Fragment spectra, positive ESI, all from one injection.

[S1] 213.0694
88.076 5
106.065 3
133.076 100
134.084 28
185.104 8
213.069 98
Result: Likely formula C9H12N2O2S ([M+H]+, ion C9H13N2O2S+). tR 361 s.

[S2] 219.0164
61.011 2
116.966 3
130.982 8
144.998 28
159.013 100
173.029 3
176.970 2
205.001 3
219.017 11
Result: Unknown. tR 372 s.

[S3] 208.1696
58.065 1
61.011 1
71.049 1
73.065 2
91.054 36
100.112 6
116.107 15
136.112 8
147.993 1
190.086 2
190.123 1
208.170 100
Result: Fragment formulas: 136.112 C9H14N+, 116.107 C6H14NO+, 91.054 C7H7+. Composition C13H22NO+; not identified further. tR 433 s.
Structure candidates for C13H22NO [M]+, most likely first: C[N+](C)(CCCCO)Cc1ccccc1 (in silico), p=0.14; CCC(O)C[N+](C)(C)Cc1ccccc1 (in silico), p=0.08; something else, p=0.78

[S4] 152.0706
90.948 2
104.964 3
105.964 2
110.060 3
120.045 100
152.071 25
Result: Composition C8H10NO2+; not identified further. tR 319 s.

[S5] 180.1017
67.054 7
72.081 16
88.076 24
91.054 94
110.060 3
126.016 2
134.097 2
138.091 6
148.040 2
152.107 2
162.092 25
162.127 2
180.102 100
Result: Assigned ions: 162.092 C10H12NO+, 91.054 C7H7+, 88.076 C4H10NO+, 72.081 C4H10N+. Likely formula C10H13NO2 ([M+H]+, ion C10H14NO2+). tR 307 s.
Structure candidates for C10H13NO2 [M+H]+, most likely first: 2-(benzylamino)propanoic acid, CC(NCc1ccccc1)C(=O)O, p=0.34; something else, p=0.66

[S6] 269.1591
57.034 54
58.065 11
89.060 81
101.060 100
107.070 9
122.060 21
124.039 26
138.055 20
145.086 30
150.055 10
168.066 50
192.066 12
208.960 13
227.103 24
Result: Likely formula C11H24O7 ([M+H]+, ion C11H25O7+). tR 544 s.
Structure candidates for C11H24O7 [M+H]+, most likely first: 1,3-bis[2-(2-hydroxyethoxy)ethoxy]propan-2-ol, OCCOCCOCC(O)COCCOCCO, p=0.20; OCCOCCOCC(CO)OCCOCCO (in silico), p=0.04; something else, p=0.76

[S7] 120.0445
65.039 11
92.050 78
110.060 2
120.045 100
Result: Fragments: 92.050 C6H6N+, 65.039 C5H5+. 2-Aminobenzoic acid, Nc1ccccc1C(=O)O; C7H7NO2, [M+H-H2O]+. No standard was run. tR 326 s.
Structure candidates for C7H7NO2 [M+H-H2O]+, most likely first: 2-Aminobenzoic acid, Nc1ccccc1C(=O)O, p=0.94; something else, p=0.06

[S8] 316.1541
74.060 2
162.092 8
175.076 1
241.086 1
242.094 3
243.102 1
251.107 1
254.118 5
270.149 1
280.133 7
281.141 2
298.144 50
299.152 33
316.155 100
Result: Fragment formulas: 298.144 C18H20NO3+, 280.133 C18H18NO2+, 254.118 C16H16NO2+, 162.092 C10H12NO+. Likely formula C18H21NO4 ([M+H]+, ion C18H22NO4+). tR 516 s.
Structure candidates for C18H21NO4 [M+H]+, most likely first: Codeine-N-oxide, COc1ccc2c3c1OC1C(O)C=CC4C(C2)[N+](C)([O-])CCC341, p=0.27; Cc1ccc2c3c1OC1C(=O)CCC4(O)C(C2)[N+](C)([O-])CCC314, p=0.17; something else, p=0.56

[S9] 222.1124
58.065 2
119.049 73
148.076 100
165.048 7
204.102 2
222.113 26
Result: Assigned ions: 148.076 C9H10NO+, 119.049 C8H7O+. Likely formula C12H15NO3 ([M+H]+, ion C12H16NO3+). tR 456 s.

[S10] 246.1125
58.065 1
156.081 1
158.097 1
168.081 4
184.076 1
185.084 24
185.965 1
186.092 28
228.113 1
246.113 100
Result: Composition C14H16NO3+; not identified further. tR 298 s.

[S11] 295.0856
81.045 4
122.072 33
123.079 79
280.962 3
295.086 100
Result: Fragments: 122.072 C6H8N3+, 81.045 C4H5N2+. Best ion formula, uncertain: C12H15N4O3S+. tR 365 s.
Structure candidates for C12H14N4O3S [M+H]+, most likely first: Cc1ncc(Cn2c(C)c(CC(=O)O)sc2=O)c(N)n1 (in silico), p=0.13; something else, p=0.87

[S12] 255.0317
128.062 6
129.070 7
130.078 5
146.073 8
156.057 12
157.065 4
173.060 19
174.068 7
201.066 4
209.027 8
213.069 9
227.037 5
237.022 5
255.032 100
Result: Composition C11H11O5S+; not identified further. tR 511 s.

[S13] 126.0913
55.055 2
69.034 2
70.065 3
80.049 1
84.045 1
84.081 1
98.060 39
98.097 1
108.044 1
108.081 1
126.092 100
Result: Assigned ions: 98.060 C5H8NO+, 70.065 C4H8N+. Composition C7H12NO+; not identified further. Possibly formed in the source. tR 522 s.

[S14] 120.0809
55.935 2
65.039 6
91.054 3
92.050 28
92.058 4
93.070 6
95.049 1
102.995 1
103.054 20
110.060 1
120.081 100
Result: Composition C8H10N+; not identified further. Possibly formed in the source. tR 375 s.

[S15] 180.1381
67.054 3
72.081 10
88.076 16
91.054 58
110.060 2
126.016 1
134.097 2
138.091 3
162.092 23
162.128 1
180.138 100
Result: Composition C11H18NO+; not identified further. tR 302 s.

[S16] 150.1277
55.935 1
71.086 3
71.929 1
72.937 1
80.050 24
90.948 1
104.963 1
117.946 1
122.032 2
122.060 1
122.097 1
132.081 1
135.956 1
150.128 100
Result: Composition C10H16N+; not identified further. tR 464 s.
Structure candidates for C10H16N [M]+, most likely first: 1-pentylpyridin-1-ium, CCCCC[n+]1ccccc1, p=0.16; 1-(3-methylbutyl)pyridin-1-ium, CC(C)CC[n+]1ccccc1, p=0.11; 1-(2-methylbutyl)pyridin-1-ium, CCC(C)C[n+]1ccccc1, p=0.04; something else, p=0.69

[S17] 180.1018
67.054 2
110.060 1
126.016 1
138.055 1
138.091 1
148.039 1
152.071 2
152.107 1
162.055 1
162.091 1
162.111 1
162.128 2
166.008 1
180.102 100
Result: Fragments: 162.091 C10H12NO+, 152.071 C8H10NO2+, 138.091 C8H12NO+, 138.055 C7H8NO2+, 110.060 C6H8NO+, 67.054 C5H7+. Likely formula C10H13NO2 ([M+H]+, ion C10H14NO2+). tR 507 s.
Structure candidates for C10H13NO2 [M+H]+, most likely first: phenacetin, CCOc1ccc(NC(C)=O)cc1, p=0.39; something else, p=0.61

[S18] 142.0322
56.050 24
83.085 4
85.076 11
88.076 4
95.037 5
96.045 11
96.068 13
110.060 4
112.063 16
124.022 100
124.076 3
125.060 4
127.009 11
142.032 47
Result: Fragments: 124.022 C6H6NS+, 56.050 C3H6N+. Composition C6H8NOS+; not identified further. tR 491 s.

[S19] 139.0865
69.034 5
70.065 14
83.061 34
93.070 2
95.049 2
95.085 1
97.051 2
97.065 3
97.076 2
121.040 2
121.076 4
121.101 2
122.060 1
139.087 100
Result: Composition C7H11N2O+; not identified further. tR 264 s.

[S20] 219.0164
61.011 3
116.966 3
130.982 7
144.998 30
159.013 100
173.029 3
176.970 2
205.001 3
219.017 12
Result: Unknown. tR 447 s.

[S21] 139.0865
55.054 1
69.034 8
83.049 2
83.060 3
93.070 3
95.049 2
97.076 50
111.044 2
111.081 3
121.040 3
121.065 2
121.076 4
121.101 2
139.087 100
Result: Composition C7H11N2O+; not identified further. tR 304 s.

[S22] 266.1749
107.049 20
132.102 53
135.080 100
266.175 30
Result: Composition C15H24NO3+; not identified further. tR 543 s.

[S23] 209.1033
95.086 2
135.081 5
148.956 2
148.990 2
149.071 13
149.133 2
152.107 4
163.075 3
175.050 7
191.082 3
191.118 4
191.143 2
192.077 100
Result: Assigned ions: 192.077 C9H10N3O2+, 149.071 C8H9N2O+. Composition C9H13N4O2+; not identified further. tR 506 s.

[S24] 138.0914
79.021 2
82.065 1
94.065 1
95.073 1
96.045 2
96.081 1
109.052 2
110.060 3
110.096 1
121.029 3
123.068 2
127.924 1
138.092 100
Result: Composition C8H12NO+; not identified further. Class: Pyridines and derivatives. tR 478 s.
Structure candidates for C8H11NO [M+H]+, most likely first: 2-Ethyl-3-hydroxy-6-methylpyridine, CCc1nc(C)ccc1O, p=0.48; 2-propyl-3H-pyridin-4-one, CCCC1=NC=CC(=O)C1, p=0.05; 2-ethyl-1-methylpyridin-4-one, CCc1cc(=O)ccn1C, p=0.03; something else, p=0.44

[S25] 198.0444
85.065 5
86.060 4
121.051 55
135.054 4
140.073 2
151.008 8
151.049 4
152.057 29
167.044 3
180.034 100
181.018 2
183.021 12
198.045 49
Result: Peaks explained: 180.034 C6H6N5S+, 152.057 C5H6N5O+, 151.008 C5H3N4S+, 121.051 C5H5N4+. Likely formula C6H7N5OS ([M+H]+, ion C6H8N5OS+). tR 277 s.
Structure candidates for C6H7N5OS [M+H]+, most likely first: 2-methylsulfinyl-7H-purin-6-amine, CS(=O)c1nc(N)c2[nH]cnc2n1, p=0.09; C[S+]([O-])c1nc(N)nc2[nH]cnc12 (in silico), p=0.03; something else, p=0.88

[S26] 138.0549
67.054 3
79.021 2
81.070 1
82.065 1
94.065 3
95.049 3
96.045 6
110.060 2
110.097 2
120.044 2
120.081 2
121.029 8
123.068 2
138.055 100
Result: Fragments: 121.029 C7H5O2+, 96.045 C5H6NO+, 95.049 C6H7O+, 67.054 C5H7+. Composition C7H8NO2+; not identified further. tR 323 s.

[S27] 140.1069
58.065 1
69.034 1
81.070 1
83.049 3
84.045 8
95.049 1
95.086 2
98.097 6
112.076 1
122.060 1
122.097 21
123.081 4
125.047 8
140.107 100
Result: Likely formula C8H13NO ([M+H]+, ion C8H14NO+). tR 518 s.
Structure candidates for C8H13NO [M+H]+, most likely first: 5-imino-3,3-dimethylcyclohexan-1-one, CC1(C)CC(=N)CC(=O)C1, p=0.21; CC1=CC(=O)CC(C)(C)N1 (in silico), p=0.03; something else, p=0.76

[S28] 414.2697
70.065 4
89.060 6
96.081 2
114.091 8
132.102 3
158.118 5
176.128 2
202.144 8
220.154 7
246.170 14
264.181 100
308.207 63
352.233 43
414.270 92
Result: Likely formula C18H39NO9 ([M+H]+, ion C18H40NO9+). tR 534 s.

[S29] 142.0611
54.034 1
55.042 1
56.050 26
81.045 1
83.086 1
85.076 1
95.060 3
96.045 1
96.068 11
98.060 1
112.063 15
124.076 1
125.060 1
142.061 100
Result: dimetridazole, C5H7N3O2, [M+H]+, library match (level 2). SMILES c1([N+](=O)[O-])cnc(C)n1C. tR 469 s.

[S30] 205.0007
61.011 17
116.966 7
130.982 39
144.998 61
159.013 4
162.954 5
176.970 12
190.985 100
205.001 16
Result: Unassigned. tR 292 s.

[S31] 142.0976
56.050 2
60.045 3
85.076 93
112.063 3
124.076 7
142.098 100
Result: Composition C6H12N3O+; not identified further. tR 411 s.

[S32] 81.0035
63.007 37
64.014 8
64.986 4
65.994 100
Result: Unassigned. tR 472 s.

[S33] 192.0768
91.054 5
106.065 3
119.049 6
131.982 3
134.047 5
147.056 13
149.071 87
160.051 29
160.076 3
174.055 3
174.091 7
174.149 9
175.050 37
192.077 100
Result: Composition C9H10N3O2+; not identified further. Another ion of the same compound would help confirm this. tR 506 s.

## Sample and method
MS platform: Q Exactive HF
Preparation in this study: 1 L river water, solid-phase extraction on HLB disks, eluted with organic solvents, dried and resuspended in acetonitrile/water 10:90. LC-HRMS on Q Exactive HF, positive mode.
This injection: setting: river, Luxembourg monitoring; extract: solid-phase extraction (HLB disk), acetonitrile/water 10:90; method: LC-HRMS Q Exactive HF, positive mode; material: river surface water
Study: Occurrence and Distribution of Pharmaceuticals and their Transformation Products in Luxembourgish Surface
